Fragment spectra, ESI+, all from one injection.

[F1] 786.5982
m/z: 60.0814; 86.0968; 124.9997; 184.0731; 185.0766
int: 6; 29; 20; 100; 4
ann: C3H10N+; C5H12N+; C2H6O4P+; C5H15NO4P+; -
-> Lipid: PC 36:2 (C44H84NO8P, [M+H]+). Only the total of carbons and double bonds is known. RT = 3.7 min

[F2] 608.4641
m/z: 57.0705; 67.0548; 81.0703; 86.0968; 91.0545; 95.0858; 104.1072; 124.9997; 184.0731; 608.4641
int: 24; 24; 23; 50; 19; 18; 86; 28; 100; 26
ann: C4H9+; C5H7+; C6H9+; C5H12N+; C7H7+; C7H11+; C5H14NO+; C2H6O4P+; C5H15NO4P+; C32H67NO7P+ precursor
-> Level 3: LPC 24:0 | C32H66NO7P | [M+H]+. RT = 3.7 min

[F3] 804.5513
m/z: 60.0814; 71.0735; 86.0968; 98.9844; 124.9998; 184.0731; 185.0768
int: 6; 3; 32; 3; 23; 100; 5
ann: C3H10N+; -; C5H12N+; -; C2H6O4P+; C5H15NO4P+; -
-> Level 3: PC 38:7 | C46H78NO8P | [M+H]+. RT = 3.7 min

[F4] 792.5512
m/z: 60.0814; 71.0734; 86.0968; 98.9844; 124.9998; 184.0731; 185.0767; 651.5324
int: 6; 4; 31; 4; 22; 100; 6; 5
ann: C3H10N+; -; C5H12N+; -; C2H6O4P+; C5H15NO4P+; -; -
-> Composition C45H79NO8P+; not identified further. Class: Glycerophospholipids. RT = 3.7 min

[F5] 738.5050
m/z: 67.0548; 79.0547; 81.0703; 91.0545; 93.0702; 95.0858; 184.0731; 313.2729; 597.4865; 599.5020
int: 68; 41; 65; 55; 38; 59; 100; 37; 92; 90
ann: C5H7+; C6H7+; C6H9+; C7H7+; C7H9+; C7H11+; C5H15NO4P+; C19H37O3+; -; C39H67O4+ loss of C2H6NO4P
-> Composition C41H73NO8P+; not identified further. Class: Glycerophospholipids. RT = 3.8 min

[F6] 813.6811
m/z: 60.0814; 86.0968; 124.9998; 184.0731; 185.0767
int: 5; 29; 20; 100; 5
ann: C3H10N+; C5H12N+; C2H6O4P+; C5H15NO4P+; -
-> Lipid: SM 42:2;O2 (C47H93N2O6P, [M+H]+). Only the total of carbons and double bonds is known. RT = 3.8 min

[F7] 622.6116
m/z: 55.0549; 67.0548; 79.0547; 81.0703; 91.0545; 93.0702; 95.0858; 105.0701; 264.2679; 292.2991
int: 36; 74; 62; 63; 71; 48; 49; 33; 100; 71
ann: C4H7+; C5H7+; C6H7+; C6H9+; C7H7+; C7H9+; C7H11+; C8H9+; C18H34N+; C20H38N+
-> ceramide; Cer 40:1;O2; C40H79NO3; [M+H]+. RT = 3.7 min

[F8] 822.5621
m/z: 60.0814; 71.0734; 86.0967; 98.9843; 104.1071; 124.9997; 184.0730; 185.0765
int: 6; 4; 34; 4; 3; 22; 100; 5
ann: C3H10N+; -; C5H12N+; -; -; C2H6O4P+; C5H15NO4P+; -
-> Likely formula C46H80NO9P ([M+H]+, ion C46H81NO9P+). Class: Glycerophospholipids. RT = 3.7 min

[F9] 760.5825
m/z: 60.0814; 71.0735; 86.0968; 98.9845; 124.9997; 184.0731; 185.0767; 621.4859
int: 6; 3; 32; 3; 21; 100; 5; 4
ann: C3H10N+; -; C5H12N+; -; C2H6O4P+; C5H15NO4P+; -; C34H70O7P+ loss of C8H13NO
-> Fragments are those of a phosphatidylcholine. Mass fits PC 34:1, C42H82NO8P, as [M+H]+. Sum composition; the individual chains are not resolved. RT = 3.7 min

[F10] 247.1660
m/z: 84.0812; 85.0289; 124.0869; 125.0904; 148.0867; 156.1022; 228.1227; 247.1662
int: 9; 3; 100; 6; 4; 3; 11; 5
ann: C5H10N+ loss of C7H9N5; -; C6H10N3+ loss of C6H9N3; -; C8H10N3+ loss of C4H9N3; -; -; C12H19N6+ precursor
-> Composition C12H19N6+; not identified further. RT = 3.7 min

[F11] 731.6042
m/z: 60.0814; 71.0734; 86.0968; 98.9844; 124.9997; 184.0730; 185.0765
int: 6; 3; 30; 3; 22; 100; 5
ann: C3H10N+; -; C5H12N+; -; C2H6O4P+; C5H15NO4P+; -
-> sphingomyelin; SM 36:1;O2; C41H83N2O6P; [M+H]+. RT = 3.7 min

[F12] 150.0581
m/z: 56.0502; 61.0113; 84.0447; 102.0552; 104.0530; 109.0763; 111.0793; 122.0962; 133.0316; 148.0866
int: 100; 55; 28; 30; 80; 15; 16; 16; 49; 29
ann: C3H6N+ loss of C2H6O2S; C2H5S+ loss of C3H7NO2; C4H6NO+ loss of CH6OS; C4H8NO2+ loss of CH4S; C4H10NS+ loss of CH2O2; -; -; -; C5H9O2S+ loss of NH3; -
-> [M+H]+ of C5H11NO2S. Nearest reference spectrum Methionine, CSCCC(N)C(=O)O; the fit is partial, so an isomer is as likely. (Carboxylic acids and derivatives). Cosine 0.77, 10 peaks. RT = 3.7 min

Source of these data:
Source: Mus musculus
MS platform: Q Exactive Plus
Sample: strain: C3H/HeJ; treatment: infected, carnitine; time: 17 days after infection; method: C8 column, positive mode, Q Exactive Plus; material: liver; health: acute Chagas disease
Study: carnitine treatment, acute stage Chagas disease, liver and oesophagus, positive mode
